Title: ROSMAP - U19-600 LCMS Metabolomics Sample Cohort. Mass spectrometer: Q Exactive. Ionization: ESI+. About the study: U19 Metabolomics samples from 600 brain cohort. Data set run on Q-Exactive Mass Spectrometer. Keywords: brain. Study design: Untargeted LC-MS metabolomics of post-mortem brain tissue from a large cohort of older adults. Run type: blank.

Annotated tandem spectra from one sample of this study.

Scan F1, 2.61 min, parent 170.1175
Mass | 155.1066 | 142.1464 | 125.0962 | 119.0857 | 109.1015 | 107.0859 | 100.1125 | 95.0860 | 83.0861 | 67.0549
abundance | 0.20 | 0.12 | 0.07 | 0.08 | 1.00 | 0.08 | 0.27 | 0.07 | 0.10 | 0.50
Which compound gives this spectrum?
Ion formula C9H16NO2+; adduct and structure open.
Assigned peaks: m/z 125.0962 C8H13O+ (loss of CH3NO) | m/z 109.1015 C8H13+ (loss of CH3NO2) | m/z 107.0859 C8H11+ (loss of CH5NO2) | m/z 100.1125 C6H14N+ (loss of C3H2O2) | m/z 95.0860 C7H11+ (loss of C2H5NO2) | m/z 83.0861 C6H11+ (loss of C3H5NO2) | m/z 67.0549 C5H7+ (loss of C4H9NO2)

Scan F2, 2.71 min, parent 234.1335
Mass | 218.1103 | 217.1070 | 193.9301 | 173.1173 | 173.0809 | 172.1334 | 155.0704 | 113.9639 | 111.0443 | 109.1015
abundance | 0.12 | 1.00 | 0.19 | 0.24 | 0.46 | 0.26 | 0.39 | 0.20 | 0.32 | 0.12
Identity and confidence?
Ion formula C10H20NO5+; adduct and structure open.
Assigned peaks: m/z 217.1070 C10H17O5+ (loss of NH3) | m/z 173.1173 C9H17O3+ (loss of CH3NO2) | m/z 173.0809 C8H13O4+ (loss of C2H7NO) | m/z 172.1334 C9H18NO2+ (loss of CH2O3) | m/z 155.0704 C8H11O3+ (loss of C2H9NO2) | m/z 111.0443 C6H7O2+ (loss of C4H13NO3) | m/z 109.1015 C8H13+ (loss of C2H7NO5)

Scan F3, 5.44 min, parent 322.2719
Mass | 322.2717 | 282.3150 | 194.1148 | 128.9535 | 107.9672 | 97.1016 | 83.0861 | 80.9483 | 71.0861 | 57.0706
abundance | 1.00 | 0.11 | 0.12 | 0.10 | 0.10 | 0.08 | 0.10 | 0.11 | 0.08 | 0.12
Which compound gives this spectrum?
Ion formula C18H37NNaO2+; adduct and structure open. This ion alone may not settle the call.
Assigned peaks: m/z 322.2717 precursor | m/z 194.1148 C9H17NNaO2+ (loss of C9H20) | m/z 97.1016 C7H13+ | m/z 83.0861 C6H11+ | m/z 71.0861 C5H11+ | m/z 57.0706 C4H9+

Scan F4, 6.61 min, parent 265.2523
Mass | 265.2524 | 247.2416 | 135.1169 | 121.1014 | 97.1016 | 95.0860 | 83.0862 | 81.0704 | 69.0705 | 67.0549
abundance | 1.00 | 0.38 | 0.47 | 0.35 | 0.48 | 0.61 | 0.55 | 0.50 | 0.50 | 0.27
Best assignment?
Ion formula C18H33O+; adduct and structure open.
Assigned peaks: m/z 265.2524 precursor | m/z 135.1169 C10H15+ (loss of C8H18O) | m/z 121.1014 C9H13+ (loss of C9H20O) | m/z 97.1016 C7H13+ (loss of C11H20O) | m/z 95.0860 C7H11+ (loss of C11H22O) | m/z 83.0862 C6H11+ (loss of C12H22O) | m/z 81.0704 C6H9+ (loss of C12H24O) | m/z 69.0705 C5H9+ (loss of C13H24O) | m/z 67.0549 C5H7+ (loss of C13H26O)

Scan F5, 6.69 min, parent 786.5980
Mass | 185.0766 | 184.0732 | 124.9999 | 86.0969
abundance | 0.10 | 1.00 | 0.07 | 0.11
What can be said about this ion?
phosphatidylcholine; PC 36:2; C44H84NO8P; [M+H]+.
Assigned peaks: m/z 184.0732 C5H15NO4P+ | m/z 124.9999 C2H6O4P+ | m/z 86.0969 C5H12N+

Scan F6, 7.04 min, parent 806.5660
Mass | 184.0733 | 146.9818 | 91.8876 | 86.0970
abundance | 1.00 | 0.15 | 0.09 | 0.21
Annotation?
Lipid PC 38:6 (C46H80NO8P, [M+H]+); chains and positions are not fixed.
Assigned peaks: m/z 184.0733 C5H15NO4P+ | m/z 86.0970 C5H12N+

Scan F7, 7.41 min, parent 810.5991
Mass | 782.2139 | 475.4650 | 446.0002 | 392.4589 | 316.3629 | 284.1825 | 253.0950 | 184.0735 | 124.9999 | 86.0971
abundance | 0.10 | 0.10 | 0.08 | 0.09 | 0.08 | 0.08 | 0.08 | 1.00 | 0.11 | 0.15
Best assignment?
Level 3: PC 38:4 | C46H84NO8P | [M+H]+.
Assigned peaks: m/z 184.0735 C5H15NO4P+ | m/z 124.9999 C2H6O4P+ | m/z 86.0971 C5H12N+

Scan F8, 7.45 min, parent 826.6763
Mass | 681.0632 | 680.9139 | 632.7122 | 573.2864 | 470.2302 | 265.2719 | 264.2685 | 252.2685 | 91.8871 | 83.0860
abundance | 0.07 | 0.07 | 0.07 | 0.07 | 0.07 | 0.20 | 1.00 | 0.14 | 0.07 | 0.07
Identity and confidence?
Lipid HexCer 42:2;O3 (C48H91NO9, [M+H]+); chains and positions are not fixed.
Assigned peaks: m/z 264.2685 C18H34N+ | m/z 252.2685 C17H34N+ | m/z 83.0860 C6H11+
